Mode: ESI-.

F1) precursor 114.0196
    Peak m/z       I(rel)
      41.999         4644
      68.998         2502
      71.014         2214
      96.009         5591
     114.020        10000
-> The ion is C4H4NO3-. Elutes at 0.4 min. CE 30.
Fragment ions: 41.999 CNO- (C3H4O2 lost) | 68.998 C3HO2- (CH3NO lost) | 71.014 C3H3O2- (HNCO lost) | 96.009 C4H2NO2- (H2O lost) | 114.020 C4H4NO3- (precursor)

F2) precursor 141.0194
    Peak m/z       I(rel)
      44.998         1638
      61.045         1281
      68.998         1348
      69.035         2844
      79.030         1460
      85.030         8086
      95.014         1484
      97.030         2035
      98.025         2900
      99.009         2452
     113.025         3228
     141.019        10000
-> The ion is C6H5O4-. Elutes at 0.5 min. CE 30.
Fragment ions: 44.998 CHO2- (C5H4O2 lost) | 68.998 C3HO2- (C3H4O2 lost) | 69.035 C4H5O- (C2O3 lost) | 85.030 C4H5O2- (C2O2 lost) | 95.014 C5H3O2- (CH2O2 lost) | 97.030 C5H5O2- (CO2 lost) | 99.009 C4H3O3- (C2H2O lost) | 113.025 C5H5O3- (CO lost) | 141.019 C6H5O4- (precursor)

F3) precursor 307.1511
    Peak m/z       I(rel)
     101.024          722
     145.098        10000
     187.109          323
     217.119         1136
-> The ion is C12H23N2O7-. Likely class: Carboxylic acids and derivatives. Elutes at 0.5 min. CE 30.
Fragment ions: 101.024 C4H5O3- | 145.098 C6H13N2O2- (C6H10O5 lost) | 217.119 C9H17N2O4- (C3H6O3 lost)

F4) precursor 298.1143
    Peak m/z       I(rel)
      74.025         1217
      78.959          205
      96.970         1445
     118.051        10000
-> The ion is C10H20NO9-. Elutes at 0.6 min. CE 30.
Fragment ions: 74.025 C2H4NO2- | 118.051 C4H8NO3- (C6H12O6 lost)

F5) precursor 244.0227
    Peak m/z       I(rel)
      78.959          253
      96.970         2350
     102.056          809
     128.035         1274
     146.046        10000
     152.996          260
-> Tentative composition C5H11NO8P-. Elutes at 0.6 min. CE 30.
Fragment ions: 96.970 H2O4P- (C5H9NO4 lost) | 102.056 C4H8NO2- (CH3O6P lost) | 128.035 C5H6NO3- (H5O5P lost) | 146.046 C5H8NO4- (H3PO4 lost)

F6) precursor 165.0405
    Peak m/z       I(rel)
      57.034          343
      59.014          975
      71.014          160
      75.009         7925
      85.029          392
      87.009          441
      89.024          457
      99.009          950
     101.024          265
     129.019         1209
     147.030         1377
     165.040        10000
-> The ion is C5H9O6-. Elutes at 0.6 min. CE 30.
Fragment ions: 57.034 C3H5O- (C2H4O5 lost) | 59.014 C2H3O2- (C3H6O4 lost) | 75.009 C2H3O3- (C3H6O3 lost) | 85.029 C4H5O2- (CH4O4 lost) | 87.009 C3H3O3- (C2H6O3 lost) | 89.024 C3H5O3- (C2H4O3 lost) | 99.009 C4H3O3- (CH6O3 lost) | 129.019 C5H5O4- (2 H2O lost) | 147.030 C5H7O5- (H2O lost) | 165.040 C5H9O6- (precursor)

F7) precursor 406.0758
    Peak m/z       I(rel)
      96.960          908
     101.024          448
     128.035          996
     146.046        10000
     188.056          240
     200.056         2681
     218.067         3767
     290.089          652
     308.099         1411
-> Best formula C11H22NO13P as [M-H]-; not identified further. Elutes at 0.6 min. CE 30.
Fragment ions: 101.024 C4H5O3- | 128.035 C5H6NO3- | 146.046 C5H8NO4- | 200.056 C8H10NO5- | 218.067 C8H12NO6- (C3H9O7P lost) | 308.099 C11H18NO9- (H3PO4 lost)

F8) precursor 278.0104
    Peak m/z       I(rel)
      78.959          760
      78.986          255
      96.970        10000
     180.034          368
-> C5H13NO8PS-; most likely C5H14NO8PS as [M-H]-. No structure assigned. Elutes at 0.7 min. CE 30.
Structure candidates for C5H14NO8PS [M-H]-, most likely first: CS(=O)(=O)NCC(O)C(O)COP(=O)(O)O (in silico): 0.08 | O=P(O)(O)OCC(O)CNCCS(=O)(=O)O (in silico): 0.06 | other: 0.86
Fragment ions: 78.959 O3P- (C5H13NO5S lost) | 96.970 H2O4P- (C5H11NO4S lost)

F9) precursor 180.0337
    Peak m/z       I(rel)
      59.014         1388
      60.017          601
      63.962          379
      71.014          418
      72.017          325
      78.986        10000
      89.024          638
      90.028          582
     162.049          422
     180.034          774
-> C5H10NO4S-; most likely C5H11NO4S as [M-H]-. No structure assigned. Elutes at 0.7 min. CE 30.
Structure candidates for C5H11NO4S [M-H]-, most likely first: methionine sulfone, CS(=O)(=O)CCC(N)C(=O)O: 0.28 | other: 0.72
Fragment ions: 59.014 C2H3O2- (C3H7NO2S lost) | 71.014 C3H3O2- (C2H7NO2S lost) | 78.986 CH3O2S- (C4H7NO2 lost) | 89.024 C3H5O3- (C2H5NOS lost) | 180.034 C5H10NO4S- (precursor)

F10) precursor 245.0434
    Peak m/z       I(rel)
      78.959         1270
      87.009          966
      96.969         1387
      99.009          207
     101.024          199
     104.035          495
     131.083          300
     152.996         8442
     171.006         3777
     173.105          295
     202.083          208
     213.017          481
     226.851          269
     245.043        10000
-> The ion is C6H14O8P-. Elutes at 0.7 min. CE 30.
Fragment ions: 78.959 O3P- (C6H14O5 lost) | 87.009 C3H3O3- (C3H11O5P lost) | 96.969 H2O4P- (C6H12O4 lost) | 152.996 C3H6O5P- (C3H8O3 lost) | 171.006 C3H8O6P- (C3H6O2 lost) | 213.017 C5H10O7P- (CH4O lost) | 245.043 C6H14O8P- (precursor)

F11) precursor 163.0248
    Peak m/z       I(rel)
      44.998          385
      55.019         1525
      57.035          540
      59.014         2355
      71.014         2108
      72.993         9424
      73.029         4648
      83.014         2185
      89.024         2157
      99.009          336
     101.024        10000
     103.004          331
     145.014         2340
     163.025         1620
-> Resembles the [M-H]- spectrum of Tartaric acid (O=C(O)C(O)C(O)C(=O)O, m/z 149.0092); the precursor differs by +CH2. Ion C5H7O6-, neutral C5H8O6. Reads as one more CH2 (methylated form or homolog). The link is tentative. Elutes at 0.7 min. CE 30.
Fragment ions: 44.998 CHO2- (C4H6O4 lost) | 55.019 C3H3O- (C2H4O5 lost) | 57.035 C3H5O- (C2H2O5 lost) | 59.014 C2H3O2- (C3H4O4 lost) | 72.993 C2HO3- (C3H6O3 lost) | 73.029 C3H5O2- (C2H2O4 lost) | 83.014 C4H3O2- (CH4O4 lost) | 89.024 C3H5O3- (C2H2O3 lost) | 101.024 C4H5O3- (CH2O3 lost) | 103.004 C3H3O4- (C2H4O2 lost) | 145.014 C5H5O5- (H2O lost) | 163.025 C5H7O6- (precursor)

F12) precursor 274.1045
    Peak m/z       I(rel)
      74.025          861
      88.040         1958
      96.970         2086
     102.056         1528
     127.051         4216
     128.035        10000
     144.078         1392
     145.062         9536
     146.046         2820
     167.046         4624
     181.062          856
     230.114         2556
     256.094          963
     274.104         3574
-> C10H16N3O6-; most likely C10H17N3O6 as [M-H]-. No structure assigned. Elutes at 0.7 min. CE 30.
Structure candidates for C10H17N3O6 [M-H]-, most likely first: Ala-Gly-Glu, CC(N)C(=O)NCC(=O)NC(CCC(=O)O)C(=O)O: 0.18 | Gly-Ala-Glu, CC(NC(=O)CN)C(=O)NC(CCC(=O)O)C(=O)O: 0.04 | other: 0.78
Fragment ions: 74.025 C2H4NO2- | 88.040 C3H6NO2- (C7H10N2O4 lost) | 102.056 C4H8NO2- (C6H8N2O4 lost) | 127.051 C5H7N2O2- (C5H9NO4 lost) | 128.035 C5H6NO3- (C5H10N2O3 lost) | 144.078 C5H10N3O2- (C5H6O4 lost) | 145.062 C5H9N2O3- (C5H7NO3 lost) | 146.046 C5H8NO4- (C5H8N2O2 lost) | 167.046 C7H7N2O3- (C3H9NO3 lost) | 181.062 C8H9N2O3- (C2H7NO3 lost) | 230.114 C9H16N3O4- (CO2 lost) | 256.094 C10H14N3O5- (H2O lost) | 274.104 C10H16N3O6- (precursor)

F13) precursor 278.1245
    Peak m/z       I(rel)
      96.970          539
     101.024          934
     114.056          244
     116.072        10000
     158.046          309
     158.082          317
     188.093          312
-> The ion is C11H20NO7-. Elutes at 0.7 min. CE 30.
Fragment ions: 101.024 C4H5O3- (C7H15NO4 lost) | 116.072 C5H10NO2- (C6H10O5 lost)

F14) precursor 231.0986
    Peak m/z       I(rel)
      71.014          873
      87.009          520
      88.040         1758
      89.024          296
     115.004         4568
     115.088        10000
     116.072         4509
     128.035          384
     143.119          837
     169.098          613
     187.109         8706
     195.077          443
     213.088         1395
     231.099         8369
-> The ion is C9H15N2O5-. Elutes at 0.7 min. CE 30.
Fragment ions: 71.014 C3H3O2- (C6H12N2O3 lost) | 87.009 C3H3O3- (C6H12N2O2 lost) | 88.040 C3H6NO2- (C6H9NO3 lost) | 115.004 C4H3O4- (C5H12N2O lost) | 115.088 C5H11N2O- (C4H4O4 lost) | 116.072 C5H10NO2- (C4H5NO3 lost) | 143.119 C7H15N2O- (C2O4 lost) | 169.098 C8H13N2O2- (CH2O3 lost) | 187.109 C8H15N2O3- (CO2 lost) | 195.077 C9H11N2O3- (2 H2O lost) | 213.088 C9H13N2O4- (H2O lost) | 231.099 C9H15N2O5- (precursor)

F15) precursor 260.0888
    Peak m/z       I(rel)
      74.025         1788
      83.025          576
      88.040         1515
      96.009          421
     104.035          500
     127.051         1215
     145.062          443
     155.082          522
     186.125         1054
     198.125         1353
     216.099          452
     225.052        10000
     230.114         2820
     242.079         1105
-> C9H14N3O6-; most likely C9H15N3O6 as [M-H]-. No structure assigned. Elutes at 0.7 min. CE 30.
Fragment ions: 74.025 C2H4NO2- (C7H10N2O4 lost) | 83.025 C3H3N2O- (C6H11NO5 lost) | 88.040 C3H6NO2- (C6H8N2O4 lost) | 96.009 C4H2NO2- (C5H12N2O4 lost) | 104.035 C3H6NO3- (C6H8N2O3 lost) | 127.051 C5H7N2O2- (C4H7NO4 lost) | 145.062 C5H9N2O3- (C4H5NO3 lost) | 155.082 C7H11N2O2- (C2H3NO4 lost) | 216.099 C8H14N3O4- (CO2 lost) | 225.052 C9H9N2O5- (H2O + NH3 lost) | 242.079 C9H12N3O5- (H2O lost)

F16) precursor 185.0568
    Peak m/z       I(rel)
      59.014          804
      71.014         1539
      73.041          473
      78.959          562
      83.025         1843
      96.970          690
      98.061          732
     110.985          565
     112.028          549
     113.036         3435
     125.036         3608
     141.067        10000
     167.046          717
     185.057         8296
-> The ion is C7H9N2O4-. Likely class: Carboxylic acids and derivatives. Elutes at 0.7 min. CE 30.
Fragment ions: 59.014 C2H3O2- (C5H6N2O2 lost) | 71.014 C3H3O2- (C4H6N2O2 lost) | 73.041 C2H5N2O- (C5H4O3 lost) | 83.025 C3H3N2O- (C4H6O3 lost) | 98.061 C5H8NO- (C2HNO3 lost) | 113.036 C4H5N2O2- (C3H4O2 lost) | 125.036 C5H5N2O2- (C2H4O2 lost) | 141.067 C6H9N2O2- (CO2 lost) | 167.046 C7H7N2O3- (H2O lost) | 185.057 C7H9N2O4- (precursor)

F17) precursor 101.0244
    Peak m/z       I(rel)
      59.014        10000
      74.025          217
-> The ion is C4H5O3-. Elutes at 0.7 min. CE 30.
Fragment ions: 59.014 C2H3O2- (C2H2O lost)

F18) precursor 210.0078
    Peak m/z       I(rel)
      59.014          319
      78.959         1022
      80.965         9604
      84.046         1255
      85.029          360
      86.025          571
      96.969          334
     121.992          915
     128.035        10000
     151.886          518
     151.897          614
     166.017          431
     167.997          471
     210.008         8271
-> The ion is C5H8NO6S-. Likely class: Carboxylic acids and derivatives. Elutes at 0.7 min. CE 30.
Fragment ions: 80.965 HO3S- (C5H7NO3 lost) | 84.046 C4H6NO- (CH2O5S lost) | 86.025 C3H4NO2- (C2H4O4S lost) | 121.992 C2H4NO3S- (C3H4O3 lost) | 128.035 C5H6NO3- (H2O3S lost) | 166.017 C4H8NO4S- (CO2 lost) | 167.997 C3H6NO5S- (C2H2O lost) | 210.008 C5H8NO6S- (precursor)

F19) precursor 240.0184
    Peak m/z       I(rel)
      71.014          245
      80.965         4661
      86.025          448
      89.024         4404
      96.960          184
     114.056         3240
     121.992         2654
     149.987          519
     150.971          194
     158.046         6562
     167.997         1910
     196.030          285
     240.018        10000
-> C6H10NO7S-; most likely C6H11NO7S as [M-H]-. No structure assigned. Elutes at 0.8 min. CE 30.
Structure candidates for C6H11NO7S [M-H]-, most likely first: CC(O)C(=O)NC(CS(=O)(=O)O)C(=O)O (in silico): 0.14 | CC(OC(=O)C(N)CS(=O)(=O)O)C(=O)O (in silico): 0.07 | other: 0.79
Fragment ions: 80.965 HO3S- (C6H9NO4 lost) | 86.025 C3H4NO2- (C3H6O5S lost) | 89.024 C3H5O3- (C3H5NO4S lost) | 114.056 C5H8NO2- (CH2O5S lost) | 121.992 C2H4NO3S- (C4H6O4 lost) | 149.987 C3H4NO4S- (C3H6O3 lost) | 158.046 C6H8NO4- (H2O3S lost) | 167.997 C3H6NO5S- (C3H4O2 lost) | 240.018 C6H10NO7S- (precursor)

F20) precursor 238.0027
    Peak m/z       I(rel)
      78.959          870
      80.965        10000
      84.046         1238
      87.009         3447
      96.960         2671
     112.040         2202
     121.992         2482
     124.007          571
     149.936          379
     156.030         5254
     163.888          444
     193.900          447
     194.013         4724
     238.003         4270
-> C6H8NO7S-; most likely C6H9NO7S as [M-H]-. No structure assigned. Elutes at 0.9 min. CE 30.
Structure candidates for C6H9NO7S [M-H]-, most likely first: CC(=O)C(=O)NC(CS(=O)(=O)O)C(=O)O (in silico): 0.13 | CC(NC(=O)C1OC1C(=O)O)S(=O)(=O)O (in silico): 0.05 | 2-(aminomethyl)-4,7-dioxo-1,3-dioxepane-2-sulfonic acid, NCC1(S(=O)(=O)O)OC(=O)CCC(=O)O1: 0.03 | other: 0.79
Fragment ions: 80.965 HO3S- (C6H7NO4 lost) | 84.046 C4H6NO- (C2H2O6S lost) | 87.009 C3H3O3- (C3H5NO4S lost) | 96.960 HO4S- (C6H7NO3 lost) | 112.040 C5H6NO2- (CH2O5S lost) | 121.992 C2H4NO3S- (C4H4O4 lost) | 124.007 C2H6NO3S- (C4H2O4 lost) | 156.030 C6H6NO4- (H2O3S lost) | 194.013 C5H8NO5S- (CO2 lost) | 238.003 C6H8NO7S- (precursor)

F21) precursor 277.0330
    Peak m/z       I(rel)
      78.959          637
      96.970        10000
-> The ion is C6H14O10P-. Elutes at 0.9 min. CE 30.
Structure candidates, most likely first: Xylitol 5-phosphate, O=P(O)(O)OCC(O)C(O)C(O)CO as [M+HCOO]-: 0.30 | O=P(O)(O)OC(O)C(O)C(O)C(O)C(O)CO as [M-H]-: 0.11 | other: 0.59
Fragment ions: 78.959 O3P- (C6H14O7 lost) | 96.970 H2O4P- (C6H12O6 lost)

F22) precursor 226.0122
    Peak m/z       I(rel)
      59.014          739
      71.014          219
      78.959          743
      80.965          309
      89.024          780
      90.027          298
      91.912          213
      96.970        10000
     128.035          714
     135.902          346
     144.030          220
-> C5H9NO7P-; most likely C5H10NO7P as [M-H]-. No structure assigned. Elutes at 0.9 min. CE 30.
Structure candidates for C5H10NO7P [M-H]-, most likely first: gamma-Glutamyl phosphate, NC(CCC(=O)OP(=O)(O)O)C(=O)O: 0.29 | other: 0.71
Fragment ions: 59.014 C2H3O2- (C3H6NO5P lost) | 78.959 O3P- (C5H9NO4 lost) | 89.024 C3H5O3- (C2H4NO4P lost) | 96.970 H2O4P- (C5H7NO3 lost) | 128.035 C5H6NO3- (H3PO4 lost)

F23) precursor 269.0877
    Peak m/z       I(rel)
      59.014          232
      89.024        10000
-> The ion is C9H17O9-. Elutes at 0.9 min. CE 30.
Fragment ions: 89.024 C3H5O3- (C6H12O6 lost)

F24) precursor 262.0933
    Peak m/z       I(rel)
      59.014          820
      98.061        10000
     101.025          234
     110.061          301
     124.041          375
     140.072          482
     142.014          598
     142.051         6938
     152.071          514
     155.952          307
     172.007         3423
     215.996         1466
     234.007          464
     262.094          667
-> C10H16NO7-; most likely C10H17NO7 as [M-H]-. No structure assigned. Elutes at 0.9 min. CE 30.
Fragment ions: 59.014 C2H3O2- | 98.061 C5H8NO- (C5H8O6 lost) | 140.072 C7H10NO2- (C3H6O5 lost) | 142.014 C5H4NO4- (C5H12O3 lost) | 142.051 C6H8NO3- (C4H8O4 lost) | 152.071 C8H10NO2- (C2H6O5 lost) | 262.094 C10H16NO7- (precursor)

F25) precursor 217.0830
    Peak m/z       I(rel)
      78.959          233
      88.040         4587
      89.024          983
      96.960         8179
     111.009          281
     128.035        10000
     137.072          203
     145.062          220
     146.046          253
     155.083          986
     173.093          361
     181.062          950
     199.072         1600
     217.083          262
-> The ion is C8H13N2O5-. Elutes at 0.9 min. CE 30.
Fragment ions: 88.040 C3H6NO2- (C5H7NO3 lost) | 89.024 C3H5O3- (C5H8N2O2 lost) | 128.035 C5H6NO3- (C3H7NO2 lost) | 155.083 C7H11N2O2- (CH2O3 lost) | 181.062 C8H9N2O3- (2 H2O lost) | 199.072 C8H11N2O4- (H2O lost) | 217.083 C8H13N2O5- (precursor)

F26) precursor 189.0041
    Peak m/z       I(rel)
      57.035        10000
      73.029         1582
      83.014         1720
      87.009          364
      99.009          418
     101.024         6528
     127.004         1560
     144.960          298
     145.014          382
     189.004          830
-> The ion is C6H5O7-. Elutes at 0.9 min. CE 30.
Fragment ions: 57.035 C3H5O- (C3O6 lost) | 73.029 C3H5O2- (C3O5 lost) | 83.014 C4H3O2- (C2H2O5 lost) | 99.009 C4H3O3- (C2H2O4 lost) | 101.024 C4H5O3- (C2O4 lost) | 127.004 C5H3O4- (CH2O3 lost) | 189.004 C6H5O7- (precursor)

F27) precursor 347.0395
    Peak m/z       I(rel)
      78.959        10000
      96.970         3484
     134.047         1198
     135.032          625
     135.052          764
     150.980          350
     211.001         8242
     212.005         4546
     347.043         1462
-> C10H12N4O8P-; most likely C10H13N4O8P as [M-H]-. No structure assigned. Likely class: Purine nucleotides. Elutes at 0.9 min. CE 30.
Structure candidates for C10H13N4O8P [M-H]-, most likely first: inosine 3'-monophosphate, O=P(O)(O)OC1C(CO)OC(n2cnc3c(O)ncnc32)C1O: 0.16 | Inosine-5'-monophosphate, O=c1nc[nH]c2c1ncn2C1OC(COP(=O)(O)O)C(O)C1O: 0.12 | O=C1N=CN=C2C1N=CN2C1OC(CO)C(O)C1OP(=O)(O)O: 0.04 | other: 0.68
Fragment ions: 78.959 O3P- | 96.970 H2O4P- | 211.001 C5H8O7P- (C5H4N4O lost) | 347.043 C10H12N4O8P- (precursor)

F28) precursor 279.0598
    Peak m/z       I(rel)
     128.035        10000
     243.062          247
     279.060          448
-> The ion is C10H12N2NaO6-. This ion alone may not settle the call. Elutes at 1.0 min. CE 30.
Fragment ions: 128.035 C5H6NO3- (C5H6NNaO3 lost) | 279.060 C10H12N2NaO6- (precursor)

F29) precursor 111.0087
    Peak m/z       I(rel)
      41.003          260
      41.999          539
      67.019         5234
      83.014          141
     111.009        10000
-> The ion is C5H3O3-. Elutes at 1.0 min. CE 30.
Fragment ions: 41.003 C2HO- (C3H2O2 lost) | 67.019 C4H3O- (CO2 lost) | 111.009 C5H3O3- (precursor)

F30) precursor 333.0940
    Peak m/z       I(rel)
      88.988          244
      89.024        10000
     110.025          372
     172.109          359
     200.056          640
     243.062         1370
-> Tentative composition C12H17N2O9-. Elutes at 1.0 min. CE 30.
Fragment ions: 89.024 C3H5O3- | 200.056 C8H10NO5- (C4H7NO4 lost) | 243.062 C9H11N2O6- (C3H6O3 lost)

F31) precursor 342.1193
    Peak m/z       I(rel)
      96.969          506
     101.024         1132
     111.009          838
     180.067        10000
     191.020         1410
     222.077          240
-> C15H20NO8-; most likely C15H21NO8 as [M-H]-. No structure assigned. Elutes at 1.0 min. CE 30.
Structure candidates for C15H21NO8 [M-H]-, most likely first: beta-Glucopyranosyl-O-tyrosine, NC(Cc1ccc(OC2OC(CO)C(O)C(O)C2O)cc1)C(=O)O: 0.06 | NC(Cc1ccc(O)cc1)C(=O)OCC1(O)OC(CO)C(O)C1O: 0.05 | other: 0.89
Fragment ions: 101.024 C4H5O3- | 111.009 C5H3O3- | 180.067 C9H10NO3- (C6H10O5 lost) | 191.020 C6H7O7- (C9H13NO lost)

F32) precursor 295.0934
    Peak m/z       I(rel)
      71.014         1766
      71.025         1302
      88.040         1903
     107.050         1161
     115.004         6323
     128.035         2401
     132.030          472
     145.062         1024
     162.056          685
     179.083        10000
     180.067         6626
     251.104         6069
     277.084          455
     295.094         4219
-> The ion is C13H15N2O6-. Elutes at 1.0 min. CE 30.
Fragment ions: 71.014 C3H3O2- | 71.025 C2H3N2O- | 88.040 C3H6NO2- | 107.050 C7H7O- (C6H8N2O5 lost) | 115.004 C4H3O4- (C9H12N2O2 lost) | 128.035 C5H6NO3- (C8H9NO3 lost) | 132.030 C4H6NO4- (C9H9NO2 lost) | 145.062 C5H9N2O3- (C8H6O3 lost) | 162.056 C9H8NO2- (C4H7NO4 lost) | 179.083 C9H11N2O2- (C4H4O4 lost) | 180.067 C9H10NO3- (C4H5NO3 lost) | 251.104 C12H15N2O4- (CO2 lost) | 295.094 C13H15N2O6- (precursor)

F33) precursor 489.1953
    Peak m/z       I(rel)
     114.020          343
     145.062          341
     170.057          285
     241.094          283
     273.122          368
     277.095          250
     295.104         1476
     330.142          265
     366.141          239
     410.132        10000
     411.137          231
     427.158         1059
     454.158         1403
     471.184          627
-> C18H29N6O10-; most likely C18H30N6O10 as [M-H]-. No structure assigned. Elutes at 1.0 min. CE 30.
Fragment ions: 295.104 C12H15N4O5- (C6H14N2O5 lost) | 410.132 C16H20N5O8- (C2H9NO2 lost) | 427.158 C16H23N6O8- (C2H6O2 lost) | 454.158 C18H24N5O9- (H2O + NH3 lost) | 471.184 C18H27N6O9- (H2O lost)

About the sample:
Sample origin: Lacticaseibacillus casei
Mass spectrometer: Thermo Orbitrap Exploris 120
Time: 2 hours
Genotype: evolved strain
Medium: MRS
Material: bacterial cells
Dose: 1.5 mM
Method: negative ion mode, reversed phase
Treatment: hydrogen peroxide oxidative stress
Title: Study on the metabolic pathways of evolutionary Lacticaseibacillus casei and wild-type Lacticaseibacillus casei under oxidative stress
